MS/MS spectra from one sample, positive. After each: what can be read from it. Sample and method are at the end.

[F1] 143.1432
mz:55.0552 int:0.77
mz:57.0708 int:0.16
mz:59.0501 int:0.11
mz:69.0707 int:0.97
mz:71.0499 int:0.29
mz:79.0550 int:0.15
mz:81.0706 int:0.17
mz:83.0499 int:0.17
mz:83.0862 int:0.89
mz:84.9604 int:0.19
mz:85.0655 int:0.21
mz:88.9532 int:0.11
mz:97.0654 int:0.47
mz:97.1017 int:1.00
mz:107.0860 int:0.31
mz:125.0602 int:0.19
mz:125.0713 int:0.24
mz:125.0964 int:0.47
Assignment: C9H19O+; most likely C9H18O as [M+H]+. No structure assigned. Elutes at 145 s.
Annotated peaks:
- 97.1017 C7H13+
- 85.0655 C5H9O+
- 83.0862 C6H11+
- 81.0706 C6H9+
- 71.0499 C4H7O+
- 69.0707 C5H9+
- 59.0501 C3H7O+
- 57.0708 C4H9+
- 55.0552 C4H7+

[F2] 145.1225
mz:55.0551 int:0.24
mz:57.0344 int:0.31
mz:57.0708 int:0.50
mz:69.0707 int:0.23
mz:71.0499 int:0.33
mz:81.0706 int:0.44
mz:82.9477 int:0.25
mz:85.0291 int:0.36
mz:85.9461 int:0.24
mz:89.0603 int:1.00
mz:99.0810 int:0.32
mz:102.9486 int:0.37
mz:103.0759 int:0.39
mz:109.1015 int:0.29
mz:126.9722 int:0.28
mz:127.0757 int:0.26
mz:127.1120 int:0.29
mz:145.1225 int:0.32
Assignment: C8H17O2+; most likely C8H16O2 as [M+H]+. No structure assigned. Elutes at 155 s.
Structure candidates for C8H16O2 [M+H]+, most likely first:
- octanoate, CCCCCCCC(=O)O, p=0.25
- 5-Methylheptanoic acid, CCC(C)CCCC(=O)O, p=0.05
- none of these, p=0.70
Annotated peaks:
- 145.1225 precursor
- 127.1120 C8H15O+
- 109.1015 C8H13+
- 103.0759 C5H11O2+
- 99.0810 C6H11O+
- 81.0706 C6H9+
- 71.0499 C4H7O+
- 69.0707 C5H9+
- 57.0708 C4H9+
- 57.0344 C3H5O+
- 55.0551 C4H7+

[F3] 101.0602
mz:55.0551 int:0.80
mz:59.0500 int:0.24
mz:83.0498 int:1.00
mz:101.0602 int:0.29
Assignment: Ion formula C5H9O2+; adduct and structure open. Elutes at 145 s.
Annotated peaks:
- 101.0602 precursor
- 83.0498 C5H7O+
- 59.0500 C3H7O+
- 55.0551 C4H7+

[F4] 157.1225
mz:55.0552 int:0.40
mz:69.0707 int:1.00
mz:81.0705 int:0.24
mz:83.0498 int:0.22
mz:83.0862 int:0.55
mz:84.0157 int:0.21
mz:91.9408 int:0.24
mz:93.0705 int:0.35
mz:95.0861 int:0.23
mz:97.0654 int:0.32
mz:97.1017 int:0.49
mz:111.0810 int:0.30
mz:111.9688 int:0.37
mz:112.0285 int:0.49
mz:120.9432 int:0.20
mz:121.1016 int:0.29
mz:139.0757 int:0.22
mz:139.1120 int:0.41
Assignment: C9H17O2+; most likely C9H16O2 as [M+H]+. No structure assigned. Elutes at 157 s.
Structure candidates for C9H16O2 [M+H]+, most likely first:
- Hept-trans-2-en-1-yl acetate, CCCCC=CCOC(C)=O, p=0.06
- hex-2-en-1-yl propanoate, CCCC=CCOC(=O)CC, p=0.05
- Delta-nonalactone, CCCCC1CCCC(=O)O1, p=0.05
- Allyl hexanoate, C=CCOC(=O)CCCCC, p=0.03
- none of these, p=0.81
Annotated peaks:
- 139.1120 C9H15O+
- 121.1016 C9H13+
- 111.0810 C7H11O+
- 97.1017 C7H13+
- 97.0654 C6H9O+
- 95.0861 C7H11+
- 93.0705 C7H9+
- 83.0862 C6H11+
- 83.0498 C5H7O+
- 81.0705 C6H9+
- 69.0707 C5H9+
- 55.0552 C4H7+

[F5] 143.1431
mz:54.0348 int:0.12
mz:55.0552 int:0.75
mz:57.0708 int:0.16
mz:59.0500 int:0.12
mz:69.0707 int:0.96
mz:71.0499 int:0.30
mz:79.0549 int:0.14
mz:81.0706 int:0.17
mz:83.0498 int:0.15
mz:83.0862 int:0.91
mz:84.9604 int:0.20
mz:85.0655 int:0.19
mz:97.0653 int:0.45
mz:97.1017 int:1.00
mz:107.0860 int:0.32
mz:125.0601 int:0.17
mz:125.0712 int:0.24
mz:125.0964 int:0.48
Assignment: C9H19O+; most likely C9H18O as [M+H]+. No structure assigned. Elutes at 163 s.
Annotated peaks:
- 97.1017 C7H13+
- 85.0655 C5H9O+
- 83.0862 C6H11+
- 81.0706 C6H9+
- 71.0499 C4H7O+
- 69.0707 C5H9+
- 59.0500 C3H7O+
- 57.0708 C4H9+
- 55.0552 C4H7+

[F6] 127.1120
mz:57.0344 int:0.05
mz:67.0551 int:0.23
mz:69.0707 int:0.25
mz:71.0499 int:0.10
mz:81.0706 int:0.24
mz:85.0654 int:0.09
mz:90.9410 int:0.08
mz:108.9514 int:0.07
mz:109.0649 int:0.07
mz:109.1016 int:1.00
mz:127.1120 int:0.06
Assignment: C8H15O+; most likely C8H14O as [M+H]+. No structure assigned. Elutes at 163 s.
Annotated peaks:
- 127.1120 precursor
- 109.1016 C8H13+
- 85.0654 C5H9O+
- 81.0706 C6H9+
- 71.0499 C4H7O+
- 69.0707 C5H9+
- 67.0551 C5H7+
- 57.0344 C3H5O+

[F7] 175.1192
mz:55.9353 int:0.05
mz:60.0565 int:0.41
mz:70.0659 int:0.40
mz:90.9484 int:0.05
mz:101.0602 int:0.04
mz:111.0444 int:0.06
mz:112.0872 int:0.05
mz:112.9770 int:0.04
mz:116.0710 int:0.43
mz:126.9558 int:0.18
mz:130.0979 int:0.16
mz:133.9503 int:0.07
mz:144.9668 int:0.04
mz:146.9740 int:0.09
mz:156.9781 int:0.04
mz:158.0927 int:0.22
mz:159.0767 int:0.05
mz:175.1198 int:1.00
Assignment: [M+H]+ of C6H14N4O2. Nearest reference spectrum Arginine, O=C(O)C(N)CCCNC(=N)N; the fit is partial, so an isomer is as likely. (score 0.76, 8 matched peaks). Elutes at 136 s.
Annotated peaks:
- 175.1198 precursor
- 158.0927 C6H12N3O2+
- 130.0979 C5H12N3O+
- 116.0710 C5H10NO2+
- 112.0872 C5H10N3+
- 70.0659 C4H8N+

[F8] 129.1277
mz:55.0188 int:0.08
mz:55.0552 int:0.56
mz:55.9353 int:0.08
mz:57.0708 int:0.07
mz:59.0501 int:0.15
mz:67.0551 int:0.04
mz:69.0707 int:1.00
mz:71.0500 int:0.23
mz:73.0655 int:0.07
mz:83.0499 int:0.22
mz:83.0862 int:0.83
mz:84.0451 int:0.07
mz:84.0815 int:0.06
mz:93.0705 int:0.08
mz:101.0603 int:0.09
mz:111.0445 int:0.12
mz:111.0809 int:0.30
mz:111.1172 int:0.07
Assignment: C8H17O+; most likely C8H16O as [M+H]+. No structure assigned. Elutes at 135 s.
Structure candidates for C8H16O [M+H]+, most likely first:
- 1-Octen-3-ol, C=CC(O)CCCCC, p=0.11
- 3,4-dimethylhexanal, CCC(C)C(C)CC=O, p=0.03
- none of these, p=0.86
Annotated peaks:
- 111.1172 C8H15+
- 83.0862 C6H11+
- 73.0655 C4H9O+
- 71.0500 C4H7O+
- 69.0707 C5H9+
- 67.0551 C5H7+
- 59.0501 C3H7O+
- 57.0708 C4H9+
- 55.0552 C4H7+

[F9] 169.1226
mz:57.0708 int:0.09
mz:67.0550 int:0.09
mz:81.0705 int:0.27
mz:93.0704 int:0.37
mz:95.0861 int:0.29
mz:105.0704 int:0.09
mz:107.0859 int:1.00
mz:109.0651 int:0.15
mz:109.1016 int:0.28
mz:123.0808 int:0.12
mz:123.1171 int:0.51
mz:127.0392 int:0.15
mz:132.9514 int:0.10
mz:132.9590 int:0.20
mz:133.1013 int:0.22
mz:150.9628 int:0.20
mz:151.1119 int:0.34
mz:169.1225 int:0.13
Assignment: C10H17O2+; most likely C10H16O2 as [M+H]+. No structure assigned. Elutes at 135 s.
Annotated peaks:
- 169.1225 precursor
- 151.1119 C10H15O+
- 133.1013 C10H13+
- 123.1171 C9H15+
- 123.0808 C8H11O+
- 109.1016 C8H13+
- 109.0651 C7H9O+
- 107.0859 C8H11+
- 105.0704 C8H9+
- 95.0861 C7H11+
- 93.0704 C7H9+
- 81.0705 C6H9+
- 67.0550 C5H7+
- 57.0708 C4H9+

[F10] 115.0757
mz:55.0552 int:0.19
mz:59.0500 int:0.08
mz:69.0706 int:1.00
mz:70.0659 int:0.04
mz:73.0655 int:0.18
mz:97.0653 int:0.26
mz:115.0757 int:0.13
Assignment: C6H11O2+; most likely C6H10O2 as [M+H]+. No structure assigned. Elutes at 146 s.
Annotated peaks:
- 115.0757 precursor
- 97.0653 C6H9O+
- 73.0655 C4H9O+
- 69.0706 C5H9+
- 59.0500 C3H7O+
- 55.0552 C4H7+

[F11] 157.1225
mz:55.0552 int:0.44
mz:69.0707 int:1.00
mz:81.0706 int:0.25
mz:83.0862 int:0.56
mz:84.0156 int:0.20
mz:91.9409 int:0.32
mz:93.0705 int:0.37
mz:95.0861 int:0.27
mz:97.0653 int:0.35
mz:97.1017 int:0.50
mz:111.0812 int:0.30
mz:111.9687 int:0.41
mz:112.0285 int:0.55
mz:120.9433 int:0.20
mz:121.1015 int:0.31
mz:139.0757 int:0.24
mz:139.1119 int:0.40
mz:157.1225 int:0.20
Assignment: C9H17O2+; most likely C9H16O2 as [M+H]+. No structure assigned. Elutes at 141 s.
Structure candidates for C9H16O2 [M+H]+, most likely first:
- Hept-trans-2-en-1-yl acetate, CCCCC=CCOC(C)=O, p=0.06
- hex-2-en-1-yl propanoate, CCCC=CCOC(=O)CC, p=0.05
- Delta-nonalactone, CCCCC1CCCC(=O)O1, p=0.05
- Allyl hexanoate, C=CCOC(=O)CCCCC, p=0.03
- none of these, p=0.81
Annotated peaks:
- 157.1225 precursor
- 139.1119 C9H15O+
- 121.1015 C9H13+
- 111.0812 C7H11O+
- 97.1017 C7H13+
- 97.0653 C6H9O+
- 95.0861 C7H11+
- 93.0705 C7H9+
- 83.0862 C6H11+
- 81.0706 C6H9+
- 69.0707 C5H9+
- 55.0552 C4H7+

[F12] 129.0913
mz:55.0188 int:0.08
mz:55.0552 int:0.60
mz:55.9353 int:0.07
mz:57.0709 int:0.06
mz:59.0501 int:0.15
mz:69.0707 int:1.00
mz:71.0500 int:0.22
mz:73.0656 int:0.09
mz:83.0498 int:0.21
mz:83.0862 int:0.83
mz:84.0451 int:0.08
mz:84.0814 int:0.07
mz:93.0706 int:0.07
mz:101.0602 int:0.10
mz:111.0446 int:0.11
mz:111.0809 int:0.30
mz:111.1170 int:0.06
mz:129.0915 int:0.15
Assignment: C7H13O2+; most likely C7H12O2 as [M+H]+. No structure assigned. Elutes at 166 s.
Annotated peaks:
- 129.0915 precursor
- 111.0809 C7H11O+
- 101.0602 C5H9O2+
- 93.0706 C7H9+
- 83.0862 C6H11+
- 83.0498 C5H7O+
- 73.0656 C4H9O+
- 71.0500 C4H7O+
- 69.0707 C5H9+
- 59.0501 C3H7O+
- 57.0709 C4H9+
- 55.0552 C4H7+
- 55.0188 C3H3O+

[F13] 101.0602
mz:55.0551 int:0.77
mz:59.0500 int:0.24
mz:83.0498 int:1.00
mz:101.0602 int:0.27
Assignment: C5H9O2+; most likely C5H8O2 as [M+H]+. No structure assigned. Elutes at 161 s.
Structure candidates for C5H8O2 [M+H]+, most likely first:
- 5-valerolactone, O=C1CCCCO1, p=0.47
- pent-2-enoic acid, CCC=CC(=O)O, p=0.09
- 4-ethyloxetan-2-one, CCC1CC(=O)O1, p=0.05
- none of these, p=0.39
Annotated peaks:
- 101.0602 precursor
- 83.0498 C5H7O+
- 59.0500 C3H7O+
- 55.0551 C4H7+

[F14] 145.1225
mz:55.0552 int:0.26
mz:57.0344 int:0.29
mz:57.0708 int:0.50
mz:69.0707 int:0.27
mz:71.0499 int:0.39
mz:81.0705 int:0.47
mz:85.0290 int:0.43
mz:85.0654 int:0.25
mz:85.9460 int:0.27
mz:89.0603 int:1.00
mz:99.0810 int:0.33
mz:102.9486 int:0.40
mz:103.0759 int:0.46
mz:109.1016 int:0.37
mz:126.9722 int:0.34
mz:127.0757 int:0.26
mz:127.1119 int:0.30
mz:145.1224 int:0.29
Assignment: Ion formula C8H17O2+; adduct and structure open. Elutes at 139 s.
Structure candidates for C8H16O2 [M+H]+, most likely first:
- octanoate, CCCCCCCC(=O)O, p=0.17
- Methyl heptanoate, CCCCCCC(=O)OC, p=0.06
- 2-ethyl-5,5-dimethyloxolan-3-ol, CCC1OC(C)(C)CC1O, p=0.03
- none of these, p=0.74
Annotated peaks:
- 145.1224 precursor
- 127.1119 C8H15O+
- 109.1016 C8H13+
- 103.0759 C5H11O2+
- 99.0810 C6H11O+
- 85.0654 C5H9O+
- 81.0705 C6H9+
- 71.0499 C4H7O+
- 69.0707 C5H9+
- 57.0708 C4H9+
- 57.0344 C3H5O+
- 55.0552 C4H7+

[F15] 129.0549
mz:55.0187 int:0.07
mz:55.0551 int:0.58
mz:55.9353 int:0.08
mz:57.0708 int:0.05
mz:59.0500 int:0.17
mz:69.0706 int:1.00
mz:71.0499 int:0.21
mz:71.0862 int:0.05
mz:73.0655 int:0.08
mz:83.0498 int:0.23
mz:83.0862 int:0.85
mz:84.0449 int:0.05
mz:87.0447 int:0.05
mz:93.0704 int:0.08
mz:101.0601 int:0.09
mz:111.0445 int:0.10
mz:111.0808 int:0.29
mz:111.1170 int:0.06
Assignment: Ion formula C6H9O3+; adduct and structure open. Possibly formed in the source. Elutes at 143 s.
Annotated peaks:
- 111.0445 C6H7O2+
- 101.0601 C5H9O2+
- 87.0447 C4H7O2+
- 83.0498 C5H7O+
- 73.0655 C4H9O+
- 71.0499 C4H7O+
- 59.0500 C3H7O+
- 57.0708 C4H9+
- 55.0551 C4H7+
- 55.0187 C3H3O+

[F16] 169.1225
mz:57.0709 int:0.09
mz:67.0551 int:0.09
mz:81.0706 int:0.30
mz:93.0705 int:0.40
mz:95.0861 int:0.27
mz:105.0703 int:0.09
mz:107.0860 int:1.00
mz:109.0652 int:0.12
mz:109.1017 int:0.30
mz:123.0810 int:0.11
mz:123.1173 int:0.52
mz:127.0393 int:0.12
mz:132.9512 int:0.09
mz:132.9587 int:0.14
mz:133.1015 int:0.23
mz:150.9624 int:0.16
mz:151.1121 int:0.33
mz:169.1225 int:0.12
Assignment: C10H17O2+; most likely C10H16O2 as [M+H]+. No structure assigned. Elutes at 167 s.
Annotated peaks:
- 169.1225 precursor
- 151.1121 C10H15O+
- 133.1015 C10H13+
- 123.1173 C9H15+
- 123.0810 C8H11O+
- 109.1017 C8H13+
- 109.0652 C7H9O+
- 107.0860 C8H11+
- 105.0703 C8H9+
- 95.0861 C7H11+
- 93.0705 C7H9+
- 81.0706 C6H9+
- 67.0551 C5H7+
- 57.0709 C4H9+

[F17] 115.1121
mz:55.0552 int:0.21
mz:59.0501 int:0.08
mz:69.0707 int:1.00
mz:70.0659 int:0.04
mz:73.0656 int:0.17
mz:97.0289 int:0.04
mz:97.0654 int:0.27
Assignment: C7H15O+; most likely C7H14O as [M+H]+. No structure assigned. Elutes at 153 s.
Annotated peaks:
- 73.0656 C4H9O+
- 69.0707 C5H9+
- 59.0501 C3H7O+
- 55.0552 C4H7+

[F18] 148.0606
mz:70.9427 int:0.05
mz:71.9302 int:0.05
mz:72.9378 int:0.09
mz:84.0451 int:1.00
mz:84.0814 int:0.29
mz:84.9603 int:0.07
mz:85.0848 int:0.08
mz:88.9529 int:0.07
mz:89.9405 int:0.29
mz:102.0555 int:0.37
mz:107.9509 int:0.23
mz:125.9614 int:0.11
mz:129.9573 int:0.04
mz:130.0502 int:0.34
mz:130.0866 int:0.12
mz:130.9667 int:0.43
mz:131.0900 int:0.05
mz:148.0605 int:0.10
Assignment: glutamic acid, NC(CCC(=O)O)C(=O)O; C5H9NO4, [M+H]+. No standard was run. Elutes at 160 s.
Structure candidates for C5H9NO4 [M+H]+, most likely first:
- glutamic acid, NC(CCC(=O)O)C(=O)O, p=0.93
- none of these, p=0.07
Annotated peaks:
- 148.0605 precursor
- 130.0502 C5H8NO3+
- 102.0555 C4H8NO2+
- 84.0451 C4H6NO+

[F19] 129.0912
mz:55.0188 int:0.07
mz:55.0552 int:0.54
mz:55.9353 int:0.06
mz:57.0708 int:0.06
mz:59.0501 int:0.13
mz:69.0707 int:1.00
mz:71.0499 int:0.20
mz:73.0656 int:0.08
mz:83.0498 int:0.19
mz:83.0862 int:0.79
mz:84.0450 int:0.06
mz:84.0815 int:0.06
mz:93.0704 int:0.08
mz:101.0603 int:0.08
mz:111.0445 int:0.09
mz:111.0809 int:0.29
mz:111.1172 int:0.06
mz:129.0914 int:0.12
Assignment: C7H13O2+; most likely C7H12O2 as [M+H]+. No structure assigned. Elutes at 150 s.
Annotated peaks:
- 129.0914 precursor
- 111.0809 C7H11O+
- 101.0603 C5H9O2+
- 93.0704 C7H9+
- 83.0862 C6H11+
- 83.0498 C5H7O+
- 73.0656 C4H9O+
- 71.0499 C4H7O+
- 69.0707 C5H9+
- 59.0501 C3H7O+
- 57.0708 C4H9+
- 55.0552 C4H7+
- 55.0188 C3H3O+

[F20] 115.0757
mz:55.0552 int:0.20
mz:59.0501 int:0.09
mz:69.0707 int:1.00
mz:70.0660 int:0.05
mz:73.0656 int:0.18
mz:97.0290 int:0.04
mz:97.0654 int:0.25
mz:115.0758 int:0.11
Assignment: C6H11O2+; most likely C6H10O2 as [M+H]+. No structure assigned. Class: Lactones. Elutes at 162 s.
Annotated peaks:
- 115.0758 precursor
- 97.0654 C6H9O+
- 73.0656 C4H9O+
- 69.0707 C5H9+
- 59.0501 C3H7O+
- 55.0552 C4H7+

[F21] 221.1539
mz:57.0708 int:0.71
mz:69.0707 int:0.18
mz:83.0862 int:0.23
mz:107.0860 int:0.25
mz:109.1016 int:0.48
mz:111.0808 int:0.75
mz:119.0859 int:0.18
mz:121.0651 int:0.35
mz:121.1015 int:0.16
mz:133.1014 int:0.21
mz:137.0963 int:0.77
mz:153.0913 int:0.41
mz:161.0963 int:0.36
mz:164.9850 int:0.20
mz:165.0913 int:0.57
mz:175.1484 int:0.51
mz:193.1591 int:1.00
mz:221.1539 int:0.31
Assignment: Ion formula C14H21O2+; adduct and structure open. Elutes at 156 s.
Annotated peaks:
- 221.1539 precursor
- 193.1591 C13H21O+
- 175.1484 C13H19+
- 165.0913 C10H13O2+
- 161.0963 C11H13O+
- 153.0913 C9H13O2+
- 137.0963 C9H13O+
- 133.1014 C10H13+
- 121.1015 C9H13+
- 121.0651 C8H9O+
- 119.0859 C9H11+
- 111.0808 C7H11O+
- 109.1016 C8H13+
- 107.0860 C8H11+
- 83.0862 C6H11+
- 69.0707 C5H9+
- 57.0708 C4H9+

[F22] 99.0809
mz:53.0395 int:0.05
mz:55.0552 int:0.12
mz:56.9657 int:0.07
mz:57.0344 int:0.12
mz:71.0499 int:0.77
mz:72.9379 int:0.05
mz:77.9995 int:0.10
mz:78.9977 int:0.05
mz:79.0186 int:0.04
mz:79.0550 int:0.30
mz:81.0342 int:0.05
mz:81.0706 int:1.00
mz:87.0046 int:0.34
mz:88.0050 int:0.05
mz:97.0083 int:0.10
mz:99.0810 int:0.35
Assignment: Ion formula C6H11O+; adduct and structure open. Elutes at 147 s.
Annotated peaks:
- 99.0810 precursor
- 81.0706 C6H9+
- 71.0499 C4H7O+
- 57.0344 C3H5O+
- 55.0552 C4H7+
- 53.0395 C4H5+

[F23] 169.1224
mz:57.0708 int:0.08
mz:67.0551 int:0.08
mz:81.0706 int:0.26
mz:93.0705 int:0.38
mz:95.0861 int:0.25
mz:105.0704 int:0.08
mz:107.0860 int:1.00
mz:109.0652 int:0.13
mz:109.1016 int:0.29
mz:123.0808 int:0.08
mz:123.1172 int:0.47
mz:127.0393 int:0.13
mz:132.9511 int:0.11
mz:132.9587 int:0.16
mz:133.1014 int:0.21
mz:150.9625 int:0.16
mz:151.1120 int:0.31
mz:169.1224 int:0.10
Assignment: C10H17O2+; most likely C10H16O2 as [M+H]+. No structure assigned. Elutes at 151 s.
Annotated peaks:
- 169.1224 precursor
- 151.1120 C10H15O+
- 133.1014 C10H13+
- 123.1172 C9H15+
- 123.0808 C8H11O+
- 109.1016 C8H13+
- 109.0652 C7H9O+
- 107.0860 C8H11+
- 105.0704 C8H9+
- 95.0861 C7H11+
- 93.0705 C7H9+
- 81.0706 C6H9+
- 67.0551 C5H7+
- 57.0708 C4H9+

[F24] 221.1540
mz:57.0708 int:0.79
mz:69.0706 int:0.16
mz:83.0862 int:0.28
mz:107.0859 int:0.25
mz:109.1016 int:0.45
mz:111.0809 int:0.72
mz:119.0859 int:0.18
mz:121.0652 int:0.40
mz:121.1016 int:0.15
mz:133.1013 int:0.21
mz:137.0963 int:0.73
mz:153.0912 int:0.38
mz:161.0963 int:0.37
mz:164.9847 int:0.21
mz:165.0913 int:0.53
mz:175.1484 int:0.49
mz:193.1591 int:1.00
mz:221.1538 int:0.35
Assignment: Ion formula C14H21O2+; adduct and structure open. Elutes at 140 s.
Annotated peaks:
- 221.1538 precursor
- 193.1591 C13H21O+
- 175.1484 C13H19+
- 165.0913 C10H13O2+
- 161.0963 C11H13O+
- 153.0912 C9H13O2+
- 137.0963 C9H13O+
- 133.1013 C10H13+
- 121.1016 C9H13+
- 121.0652 C8H9O+
- 119.0859 C9H11+
- 111.0809 C7H11O+
- 109.1016 C8H13+
- 107.0859 C8H11+
- 83.0862 C6H11+
- 69.0706 C5H9+
- 57.0708 C4H9+

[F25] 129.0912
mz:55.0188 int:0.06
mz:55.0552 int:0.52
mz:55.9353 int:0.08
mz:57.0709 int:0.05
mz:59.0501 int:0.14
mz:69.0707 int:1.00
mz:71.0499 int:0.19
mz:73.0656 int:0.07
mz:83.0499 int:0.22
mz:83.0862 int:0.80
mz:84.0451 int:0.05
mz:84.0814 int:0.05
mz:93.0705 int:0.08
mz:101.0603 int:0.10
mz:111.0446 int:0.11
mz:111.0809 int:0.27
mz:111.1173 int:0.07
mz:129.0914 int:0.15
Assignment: C7H13O2+; most likely C7H12O2 as [M+H]+. No structure assigned. Elutes at 134 s.
Annotated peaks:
- 129.0914 precursor
- 111.0809 C7H11O+
- 101.0603 C5H9O2+
- 93.0705 C7H9+
- 83.0862 C6H11+
- 83.0499 C5H7O+
- 73.0656 C4H9O+
- 71.0499 C4H7O+
- 69.0707 C5H9+
- 59.0501 C3H7O+
- 57.0709 C4H9+
- 55.0552 C4H7+
- 55.0188 C3H3O+

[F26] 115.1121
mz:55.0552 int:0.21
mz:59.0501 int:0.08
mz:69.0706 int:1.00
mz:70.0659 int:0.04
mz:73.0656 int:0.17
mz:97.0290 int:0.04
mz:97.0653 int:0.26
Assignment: C7H15O+; most likely C7H14O as [M+H]+. No structure assigned. Elutes at 137 s.
Annotated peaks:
- 73.0656 C4H9O+
- 69.0706 C5H9+
- 59.0501 C3H7O+
- 55.0552 C4H7+

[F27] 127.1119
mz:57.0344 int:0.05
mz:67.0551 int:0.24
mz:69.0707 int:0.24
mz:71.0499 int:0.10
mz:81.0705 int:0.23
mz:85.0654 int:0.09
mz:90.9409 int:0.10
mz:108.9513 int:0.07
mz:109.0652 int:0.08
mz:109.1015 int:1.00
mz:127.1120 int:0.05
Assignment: C8H15O+; most likely C8H14O as [M+H]+. No structure assigned. Elutes at 147 s.
Annotated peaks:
- 127.1120 precursor
- 109.1015 C8H13+
- 85.0654 C5H9O+
- 81.0705 C6H9+
- 71.0499 C4H7O+
- 69.0707 C5H9+
- 67.0551 C5H7+
- 57.0344 C3H5O+

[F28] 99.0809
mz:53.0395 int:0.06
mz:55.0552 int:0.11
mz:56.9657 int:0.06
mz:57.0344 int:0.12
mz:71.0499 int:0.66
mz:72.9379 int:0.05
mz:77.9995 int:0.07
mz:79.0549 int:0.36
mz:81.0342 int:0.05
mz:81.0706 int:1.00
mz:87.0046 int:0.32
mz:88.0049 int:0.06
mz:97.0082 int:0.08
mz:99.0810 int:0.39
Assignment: Ion formula C6H11O+; adduct and structure open. Elutes at 164 s.
Annotated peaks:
- 99.0810 precursor
- 81.0706 C6H9+
- 71.0499 C4H7O+
- 57.0344 C3H5O+
- 55.0552 C4H7+
- 53.0395 C4H5+

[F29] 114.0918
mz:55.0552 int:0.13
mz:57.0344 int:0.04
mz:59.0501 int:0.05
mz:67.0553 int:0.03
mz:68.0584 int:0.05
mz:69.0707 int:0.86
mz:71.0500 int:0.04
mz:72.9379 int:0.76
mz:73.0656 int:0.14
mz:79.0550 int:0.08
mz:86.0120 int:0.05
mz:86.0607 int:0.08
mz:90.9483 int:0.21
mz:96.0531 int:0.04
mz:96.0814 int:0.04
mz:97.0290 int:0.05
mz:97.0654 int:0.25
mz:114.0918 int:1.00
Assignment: Ion formula C6H12NO+; adduct and structure open. Elutes at 139 s.
Annotated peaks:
- 114.0918 precursor
- 97.0654 C6H9O+
- 96.0814 C6H10N+
- 86.0607 C4H8NO+
- 79.0550 C6H7+
- 73.0656 C4H9O+
- 71.0500 C4H7O+
- 69.0707 C5H9+
- 67.0553 C5H7+
- 59.0501 C3H7O+
- 57.0344 C3H5O+
- 55.0552 C4H7+

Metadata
Species: Mus musculus
Acquired on: Q-Exactive
Preparation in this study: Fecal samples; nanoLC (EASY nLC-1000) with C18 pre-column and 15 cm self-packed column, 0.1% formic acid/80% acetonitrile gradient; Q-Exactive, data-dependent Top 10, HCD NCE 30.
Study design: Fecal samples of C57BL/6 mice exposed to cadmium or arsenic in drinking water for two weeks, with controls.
Strain: C57BL/6
Method: nanoLC Q-Exactive positive DDA
Material: feces
Time: 2 weeks exposure
Medium: drinking water
Dataset: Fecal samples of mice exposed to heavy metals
